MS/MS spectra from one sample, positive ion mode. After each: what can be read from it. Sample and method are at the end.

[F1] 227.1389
{227.1399, 25} [C11H19N2O3+ precursor]
{199.1451, 8}
{183.0905, 7}
{181.1324, 20}
{181.0963, 100} [C9H13N2O2+]
{170.0686, 14} [C7H10N2O3+•]
{154.1406, 5}
{153.1387, 28} [C9H17N2+]
{153.1027, 33} [C8H13N2O+]
{153.0625, 5}
{141.1044, 9}
{136.1109, 11}
{125.0711, 62} [C6H9N2O+]
{124.1132, 9}
{114.0916, 10} [C6H12NO+]
{114.0553, 7} [C5H8NO2+]
{113.1069, 7} [C6H13N2+]
{111.0927, 6}
Call: C11H19N2O3+; most likely C11H18N2O3 as [M+H]+. No structure assigned. Confidence 0.99. Retention time: 267 s.

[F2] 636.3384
{377.1897, 6}
{376.1857, 27} [C19H26N3O5+]
{358.2109, 5} [C20H28N3O3+]
{280.1359, 3}
{279.1334, 19} [C14H19N2O4+]
{262.1627, 2}
{262.1259, 10}
{261.1587, 14} [C15H21N2O2+]
{261.1225, 65} [C14H17N2O3+]
{234.1669, 3}
{234.1308, 14}
{233.1643, 15} [C14H21N2O+]
{233.1277, 100} [C13H17N2O2+]
{211.1428, 4}
{183.1488, 2}
{136.0754, 7} [C8H10NO+]
{120.0804, 10} [C8H10N+]
{116.0705, 8} [C5H10NO2+]
Call: C34H46N5O7+; most likely C34H45N5O7 as [M+H]+. No structure assigned. Confidence 1.00. Retention time: 285 s.
Possible structures for C34H45N5O7 [M+H]+ (probability): CCC(C)C(NC(=O)C(N)Cc1ccccc1)C(=O)N1CCCC1C(=O)NC(Cc1ccc(O)cc1)C(=O)N1CCCC1C(=O)O (in silico): 0.07 | CC(C)CC(NC(=O)C(N)Cc1ccccc1)C(=O)N1CCCC1C(=O)NC(Cc1ccc(O)cc1)C(=O)N1CCCC1C(=O)O (in silico): 0.05 | something else: 0.88

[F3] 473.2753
{376.2245, 3}
{263.1400, 2}
{246.1336, 2}
{245.1287, 8} [C14H17N2O2+]
{230.1579, 12}
{229.1547, 100} [C11H21N2O3+]
{218.1369, 5}
{217.1337, 35} [C13H17N2O+]
{211.1443, 2}
{183.1495, 6} [C10H19N2O+]
{120.0815, 6} [C8H10N+]
{116.0709, 2}
{110.0720, 1}
Call: C25H37N4O5+; most likely C25H36N4O5 as [M+H]+. No structure assigned. Confidence 1.00. Retention time: 286 s.
Possible structures for C25H36N4O5 [M+H]+ (probability): CCC(C)C(NC(=O)C1CCCN1C(=O)C(Cc1ccccc1)NC(=O)C1CCCN1)C(=O)O (in silico): 0.19 | CC(C)CC(NC(=O)C1CCCN1C(=O)C(Cc1ccccc1)NC(=O)C1CCCN1)C(=O)O (in silico): 0.03 | something else: 0.78

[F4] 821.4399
{607.3069, 25}
{581.3640, 22}
{551.2888, 10}
{550.2858, 35}
{438.2056, 21}
{437.2022, 98}
{410.2105, 11}
{409.2070, 52}
{385.2436, 31}
{367.2332, 13}
{338.1339, 44} [C15H20N3O6+]
{310.2120, 9} [C16H28N3O3+]
{272.1600, 41} [C12H22N3O4+]
{216.1415, 11}
{215.1386, 100} [C10H19N2O3+]
{197.1282, 12} [C10H17N2O2+]
{169.1330, 52} [C9H17N2O+]
{155.0816, 13} [C7H11N2O2+]
Call: C38H61N8O12+; most likely C38H60N8O12 as [M+H]+. No structure assigned. Confidence 0.93. Retention time: 328 s.
Possible structures for C38H60N8O12 [M+H]+ (probability): CC(C)CC(NC(=O)C(NC(=O)C1CCCN1C(=O)C(CCC(=O)O)NC(=O)C1CCC(=O)N1)C(C)C)C(=O)NCC(=O)N1CCCC1C(=O)NC(C(=O)O)C(C)C (in silico): 0.20 | something else: 0.80

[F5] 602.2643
{459.2055, 3}
{360.1909, 13}
{342.1315, 4}
{341.1364, 5}
{340.1316, 24} [C15H22N3O4S+]
{263.1397, 12} [C14H19N2O3+]
{257.0938, 7}
{246.1326, 6}
{245.1281, 29} [C14H17N2O2+]
{243.0811, 7} [C18H11O+]
{229.1538, 9} [C11H21N2O3+]
{218.1349, 15}
{217.1333, 100} [C13H17N2O+]
{215.0845, 6}
{183.1488, 4}
{167.0806, 10} [C8H11N2O2+]
{120.0815, 6} [C8H10N+]
{116.0702, 11} [C5H10NO2+]
Call: C29H40N5O7S+; most likely C29H39N5O7S as [M+H]+. No structure assigned. Confidence 0.96. Retention time: 339 s.
Possible structures for C29H39N5O7S [M+H]+ (probability): CSCCC(NC(=O)C1CCC(=O)N1)C(=O)N1CCCC1C(=O)NC(Cc1ccccc1)C(=O)N1CCCC1C(=O)O (in silico): 0.22 | something else: 0.78

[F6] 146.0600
{146.0596, 6} [C9H8NO+ precursor]
{144.0444, 2}
{130.0413, 2}
{120.0495, 2}
{119.0684, 18}
{118.0647, 100} [C8H8N+]
{117.0576, 87} [C8H7N+•]
{105.0319, 2}
Call: The ion is C9H8NO+. Confidence 1.00. Retention time: 343 s.

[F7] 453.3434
{237.1238, 3}
{228.1787, 13}
{227.1756, 100} [C12H23N2O2+]
{200.1834, 2}
{199.1801, 20} [C11H23N2O+]
{183.1564, 1}
{182.1542, 14} [C11H20NO+]
{181.1335, 1}
{155.1623, 2}
{154.1591, 11} [C10H20N+]
{114.0932, 2}
Call: The ion is C24H45N4O4+. Confidence 1.00. Retention time: 349 s.

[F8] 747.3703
{604.3063, 3}
{470.2472, 3}
{469.2431, 12}
{441.2459, 3}
{377.1881, 6}
{376.1849, 25}
{373.1920, 2}
{372.1906, 9} [C20H26N3O4+]
{346.2111, 2}
{344.1940, 4}
{279.1330, 9} [C14H19N2O4+]
{262.1243, 7}
{261.1223, 43} [C14H17N2O3+]
{234.1319, 14}
{233.1278, 100} [C13H17N2O2+]
{229.1527, 6}
{211.1428, 3}
{116.0710, 4}
Call: C39H51N6O9+; most likely C39H50N6O9 as [M+H]+. No structure assigned. Confidence 0.96. Retention time: 354 s.

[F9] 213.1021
{213.1053, 9}
{198.0789, 14} [C12H10N2O+•]
{197.0797, 4}
{196.0756, 17} [C13H10NO+]
{195.0919, 34} [C13H11N2+]
{185.1070, 13} [C12H13N2+]
{171.0872, 5}
{170.0590, 7} [C11H8NO+]
{169.0786, 17}
{168.0806, 100} [C12H10N+]
{167.0713, 32}
{154.0672, 5}
{145.0837, 4}
{144.0808, 13} [C10H10N+]
{143.0726, 5}
{142.0692, 5}
{141.0697, 12} [C11H9+]
{109.0758, 4}
Call: C13H13N2O+; most likely C13H12N2O as [M+H]+. No structure assigned. Confidence 0.96. Retention time: 362 s.

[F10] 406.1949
{406.1963, 53} [C18H29N3NaO6+ precursor]
{309.1310, 1}
{308.1306, 17}
{307.1266, 100} [C13H20N2NaO5+]
{306.1454, 2}
{294.1363, 1}
{237.1212, 8} [C10H18N2NaO3+]
{210.0736, 5} [C8H13NNaO4+]
{146.0963, 1}
{129.1027, 1}
Call: C18H29N3NaO6+; most likely C18H29N3O6 as [M+Na]+. No structure assigned. Confidence 0.99. Retention time: 385 s.

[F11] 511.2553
{380.1559, 1}
{284.1102, 2}
{283.1064, 15} [C16H15N2O3+]
{257.1150, 2}
{256.1143, 12}
{255.1119, 80} [C15H15N2O2+]
{229.1550, 7} [C11H21N2O3+]
{228.1214, 10}
{227.1173, 100} [C14H15N2O+]
{167.0807, 1}
{158.0615, 1}
{133.0864, 2}
{130.0651, 10} [C9H8N+]
Call: C27H35N4O6+; most likely C27H34N4O6 as [M+H]+. No structure assigned. Confidence 0.96. Retention time: 388 s.

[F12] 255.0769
{255.0739, 7} [C14H11N2O3+ precursor]
{241.1024, 2}
{229.0874, 2}
{228.0849, 26}
{227.0805, 100} [C13H11N2O2+]
{210.0728, 6}
{209.9896, 1}
{209.0705, 31} [C13H9N2O+]
{207.0611, 2}
{198.0668, 1}
{182.0790, 9}
{181.0752, 65} [C12H9N2+]
{155.0621, 2}
{154.0644, 6} [C11H8N+]
{149.0609, 1}
{145.0798, 1}
{144.0120, 2}
{122.0769, 2}
Call: C14H11N2O3+; most likely C14H10N2O3 as [M+H]+. No structure assigned. Confidence 1.00. Retention time: 421 s.
Possible structures for C14H10N2O3 [M+H]+ (probability): 9H-Pyrido(3,4-b)indole-3-carboxylic acid, 1-acetyl-, CC(=O)c1nc(C(=O)O)cc2c1[nH]c1ccccc12: 0.15 | O=C(O)c1cc2c([nH]c3ccccc32)c(C=CO)n1 (in silico): 0.10 | something else: 0.75

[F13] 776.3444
{574.2512, 8}
{546.2540, 8}
{412.1880, 16}
{411.1867, 73}
{384.1976, 6}
{383.1920, 25}
{366.1669, 15}
{365.1797, 4} [C16H29O9+]
{340.1483, 17}
{294.1428, 6}
{225.1233, 14} [C11H17N2O3+]
{204.1048, 9}
{203.1021, 100} [C8H15N2O4+]
{197.1281, 10} [C10H17N2O2+]
{177.1114, 10} [C8H17O4+]
{159.0764, 16} [C6H11N2O3+]
{136.0753, 22} [C8H10NO+]
{133.0849, 7}
Call: C35H50N7O13+; most likely C35H49N7O13 as [M+H]+. No structure assigned. Confidence 0.94. Retention time: 425 s.
Possible structures for C35H49N7O13 [M+H]+ (probability): CC(C)CC(NC(=O)C1CCC(=O)N1)C(=O)NC(CC(=O)O)C(=O)NC(C)C(=O)NC(Cc1ccc(O)cc1)C(=O)N1CCCC1C(=O)NC(CO)C(=O)O (in silico): 0.10 | something else: 0.90

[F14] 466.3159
{430.2955, 48} [C26H40NO4+]
{412.2807, 40} [C23H40O6+•]
{355.2601, 37}
{338.2561, 30}
{337.2512, 100} [C24H33O+]
{319.2421, 44} [C24H31+]
{309.2584, 16} [C23H33+]
{227.1428, 14} [C16H19O+]
{227.0820, 17}
{213.1635, 26} [C16H21+]
{211.1495, 15}
{199.1460, 26}
{189.1262, 17}
{173.1324, 24} [C13H17+]
{161.1337, 33}
{159.1169, 41} [C12H15+]
{158.0814, 17} [C7H12NO3+ from *C(C)CCC(=O)NCC(=O)O]
{147.1154, 25}
Call: Putatively glycohyocholic acid (C26H43NO6, [M+H]+): CC(CCC(=O)NCC(=O)O)C1CCC2C3C(O)C(O)C4CC(O)CCC4(C)C3CCC12C. Retention time: 425 s.

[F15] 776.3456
{574.2513, 6}
{546.2536, 6}
{412.1895, 18}
{411.1878, 75}
{383.1921, 29}
{367.1717, 4}
{366.1646, 18}
{365.1828, 5} [C17H25N4O5+]
{340.1493, 15} [C15H22N3O6+]
{294.1439, 5} [C14H20N3O4+]
{233.1281, 5} [C13H17N2O2+]
{225.1236, 14} [C11H17N2O3+]
{204.1048, 11}
{203.1026, 100} [C8H15N2O4+]
{197.1282, 10} [C10H17N2O2+]
{159.0766, 17} [C6H11N2O3+]
{136.0755, 19} [C8H10NO+]
{133.0852, 5} [C6H13O3+]
Call: C35H50N7O13+; most likely C35H49N7O13 as [M+H]+. No structure assigned. Confidence 0.94. Retention time: 428 s.
Possible structures for C35H49N7O13 [M+H]+ (probability): CC(C)CC(NC(=O)C1CCC(=O)N1)C(=O)NC(CC(=O)O)C(=O)NC(C)C(=O)NC(Cc1ccc(O)cc1)C(=O)N1CCCC1C(=O)NC(CO)C(=O)O (in silico): 0.10 | something else: 0.90

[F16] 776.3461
{574.2482, 8}
{546.2564, 5}
{412.1884, 16}
{411.1872, 70}
{384.1933, 6}
{383.1917, 28}
{366.1666, 19}
{365.1821, 4}
{340.1493, 17} [C15H22N3O6+]
{294.1438, 5} [C14H20N3O4+]
{261.1237, 5} [C14H17N2O3+]
{225.1236, 16} [C11H17N2O3+]
{204.1066, 11}
{203.1029, 100}
{197.1272, 8}
{187.0701, 3}
{159.0767, 22} [C6H11N2O3+]
{136.0756, 17} [C8H10NO+]
Call: C35H50N7O13+; most likely C35H49N7O13 as [M+H]+. No structure assigned. Confidence 0.95. Retention time: 430 s.
Possible structures for C35H49N7O13 [M+H]+ (probability): CC(C)CC(NC(=O)C1CCC(=O)N1)C(=O)NC(CC(=O)O)C(=O)NC(C)C(=O)NC(Cc1ccc(O)cc1)C(=O)N1CCCC1C(=O)NC(CO)C(=O)O (in silico): 0.10 | something else: 0.90

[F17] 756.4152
{490.1553, 41} [C23H18F2N9O2+]
{344.1843, 17}
{247.0756, 33}
{231.1377, 19}
{229.1522, 40}
{229.1198, 29}
{221.1355, 21}
{211.1408, 20}
{201.1228, 30} [C9H17N2O3+]
{191.1252, 38}
{186.1035, 19} [C8H13FN3O+]
{177.1113, 100}
{176.0380, 58}
{147.1013, 23} [C7H15O3+]
{133.0853, 65}
{131.1065, 18} [C7H15O2+]
{129.0952, 38}
{103.0771, 17}
Call: Formula C41H51F2N9O3 ([M+H]+), rings plus double bonds: 20. No structure assigned. Retention time: 434 s.

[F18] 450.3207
{415.3040, 24}
{414.2999, 85} [C26H40NO3+]
{339.2677, 100} [C24H35O+]
{321.2564, 60} [C24H33+]
{257.1936, 18}
{238.1463, 20}
{215.1792, 43} [C16H23+]
{211.1480, 27} [C16H19+]
{201.1636, 63} [C15H21+]
{189.1625, 27}
{177.1237, 17}
{175.1463, 35}
{163.1489, 18}
{161.1322, 51} [C12H17+]
{159.1151, 22}
{158.0808, 26} [C7H12NO3+]
{147.1159, 48} [C11H15+]
{121.1025, 17}
Call: [M+H]+ of C26H43NO5. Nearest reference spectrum Glycoursodeoxycholic acid, CC(CCC(=O)NCC(=O)O)C1CCC2C3C(O)CC4CC(O)CCC4(C)C3CCC12C; the fit is partial, so an isomer is as likely. Ambiguous: glycodeoxycholic acid (CC(CCC(=O)NCC(=O)O)C1CCC2C3CCC4CC(O)CCC4(C)C3CC(O)C12C) fits too. Retention time: 444 s.

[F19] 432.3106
{414.3021, 18} [C26H40NO3+]
{339.2722, 14}
{321.2556, 12}
{252.1587, 9} [C14H22NO3+]
{215.1777, 16}
{213.1631, 13} [C16H21+]
{211.1487, 13} [C16H19+]
{197.1295, 13}
{177.1283, 10}
{175.1484, 15} [C13H19+]
{174.9701, 10}
{161.1330, 13} [C12H17+]
{149.1334, 11} [C11H17+]
{147.1150, 13}
{145.1008, 12} [C11H13+]
{134.0695, 13}
{133.0642, 100} [C9H9O+]
{103.1281, 9}
Call: The ion is C26H42NO4+. Confidence 0.99. Retention time: 445 s.

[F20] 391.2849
{374.2733, 25}
{373.2717, 100} [C24H37O3+]
{319.2396, 12}
{225.0419, 10}
{217.1569, 10}
{213.1619, 12}
{195.1343, 8}
{185.1357, 9}
{177.1271, 16} [C12H17O+]
{175.1505, 9}
{173.1269, 8}
{171.1155, 8}
{161.1288, 8}
{159.1217, 17}
{135.1125, 8}
{121.1007, 9} [C9H13+]
{105.0676, 12}
{95.0855, 8} [C7H11+]
Call: The ion is C24H39O4+. Confidence 1.00. Retention time: 462 s.
Possible structures for C24H38O4 [M+H]+ (probability): 3a,7k-chenodeoxy-cholic-acid, CC(CCC(=O)O)C1CCC2C3C(=O)CC4CC(O)CCC4(C)C3CCC12C: 0.08 | CC(=O)C1CCC2(C)C1C(O)CC1C3(C)CCC(=O)OC(C)(C)C3CCC12C: 0.03 | something else: 0.89

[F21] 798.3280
{798.3307, 100} [C35H49N7NaO13+ precursor]
{780.3077, 7}
{736.3250, 7}
{711.2979, 9}
{574.2100, 21}
{565.3436, 7}
{558.2001, 8}
{484.2175, 8}
{468.2697, 6}
{460.1809, 7}
{459.1859, 30}
{372.1570, 6}
{362.1356, 9}
{290.1581, 8}
{284.1279, 9} [C17H18NO3+]
{191.1301, 9} [C12H17NO+•]
{183.1559, 9}
{155.0791, 8} [C5H12N2NaO2+]
Call: C35H49N7NaO13+; most likely C35H49N7O13 as [M+Na]+. No structure assigned. Likely class: Polypeptides. Another ion of the same compound would help confirm this. Confidence 0.91. Retention time: 471 s.

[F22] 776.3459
{574.2527, 8}
{412.1935, 16}
{411.1846, 63}
{383.1927, 19}
{366.1658, 12}
{365.1786, 6}
{340.1477, 10}
{294.1505, 6} [C8H20N7O5+]
{245.1158, 5}
{244.1297, 8}
{229.1511, 5}
{225.1234, 12} [C11H17N2O3+]
{215.1342, 6}
{204.1048, 13}
{203.1022, 100} [C8H15N2O4+]
{187.0731, 6} [C8H7N6+]
{159.0782, 14} [C9H9N3+•]
{136.0748, 14} [C8H10NO+]
Call: C35H50N7O13+; most likely C35H49N7O13 as [M+H]+. No structure assigned. Likely class: Polypeptides. Confidence 0.92. Retention time: 471 s.

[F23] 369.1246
{369.1238, 100} [C21H22O4P+ precursor]
{280.0808, 4}
{279.0778, 20} [C14H16O4P+]
{262.0704, 7}
{261.0668, 46} [C14H14O3P+]
{256.1242, 12} [C20H16+•]
{243.0565, 16}
{241.1008, 6} [C19H13+]
{196.0897, 3}
{189.0331, 5}
{182.1036, 3}
{181.0994, 12}
{180.0892, 4}
{179.0851, 7} [C14H11+]
{167.0816, 6}
{166.0776, 53} [C13H10+•]
{165.0697, 29} [C13H9+]
{107.0496, 4} [C7H7O+]
Call: The ion is C21H22O4P+. Confidence 1.00. Retention time: 543 s.

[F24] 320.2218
{269.2058, 3}
{247.0981, 3}
{222.1106, 2}
{213.1095, 2}
{212.1092, 2}
{209.0820, 2}
{166.0868, 19} [C9H12NO2+ from *NC(Cc1ccccc1)C(=O)O]
{135.0797, 3}
{121.0846, 6}
{120.0803, 100} [C8H10N+ phenylalanine immonium]
{112.0747, 2}
{109.1060, 6}
{104.0553, 2}
{103.0552, 16}
{102.0946, 3}
{95.0871, 2}
Call: Level 2: Phe-C10:0 | C19H29NO3 | [M+H]+ | CCCCCCCCCC(=O)NC(Cc1ccccc1)C(=O)O Regioisomers cannot be ruled out by MS2. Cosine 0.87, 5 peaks. Retention time: 567 s.

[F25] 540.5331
{540.5365, 51} [C34H70NO3+ precursor]
{355.0756, 6}
{349.1801, 7}
{312.2992, 28}
{311.2942, 83} [C20H39O2+]
{309.2842, 7}
{299.3108, 6}
{284.2940, 36} [C18H38NO+]
{283.2693, 25}
{282.2791, 80} [C18H36NO+]
{279.0273, 6}
{274.2752, 11} [C16H36NO2+]
{257.2661, 15}
{256.2631, 100} [C16H34NO+]
{209.0821, 7}
{161.0978, 6}
{149.0239, 7}
{102.0902, 10}
Call: The ion is C34H70NO3+. Confidence 0.99. Retention time: 586 s.

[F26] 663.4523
{663.4542, 9}
{661.4510, 4}
{609.4020, 6}
{608.4053, 6}
{607.3895, 17} [C38H56O4P+]
{552.3237, 11}
{551.3278, 39} [C34H48O4P+]
{497.2697, 3}
{496.2680, 33}
{495.2647, 100} [C30H40O4P+]
{440.2053, 11}
{439.2072, 20}
{398.3126, 3}
{383.1366, 13}
{363.1731, 4}
{327.0765, 4} [C18H16O4P+]
{232.1269, 3}
{144.0783, 4}
Call: [M+H]+ of Tris(2,4-di-tert-butylphenyl)phosphate (C42H63O4P); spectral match. CC(C)(C)c1ccc(OP(=O)(Oc2ccc(C(C)(C)C)cc2C(C)(C)C)Oc2ccc(C(C)(C)C)cc2C(C)(C)C)c(C(C)(C)C)c1 No standard was run, so an isomer is possible. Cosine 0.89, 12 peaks. Retention time: 593 s.

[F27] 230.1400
{230.1397, 100} [C12H16N5+ precursor]
{213.1212, 5}
{190.1051, 6}
{189.1140, 30} [C10H13N4+]
{187.0984, 7} [C10H11N4+]
{183.0528, 3}
{174.0879, 5}
{173.0823, 4} [C9H9N4+]
{172.0862, 6} [C10H10N3+]
{155.9809, 3}
{149.0812, 24} [C7H9N4+]
{148.0875, 50} [C8H10N3+]
{142.0946, 4}
{131.0567, 4}
{125.0889, 4}
{124.0876, 45} [C6H10N3+]
{111.0406, 4}
{107.0612, 21} [C6H7N2+]
Call: The ion is C12H16N5+. Another ion of the same compound would help confirm this. Confidence 0.90. Retention time: 787 s.

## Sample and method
Organism: Cutibacterium acnes
Instrument: maXis
Sample metadata: treatment: monoculture; material: culture XAD16 extract; extract: methanol-water (4:1); method: C18 reversed phase, maXis Q-TOF, ESI positive; setting: anaerobic; strain: KPA171202; medium: BHI with XAD16
Data set: C.acnes and S.aureus BHI coculture Pre XAD
Tags: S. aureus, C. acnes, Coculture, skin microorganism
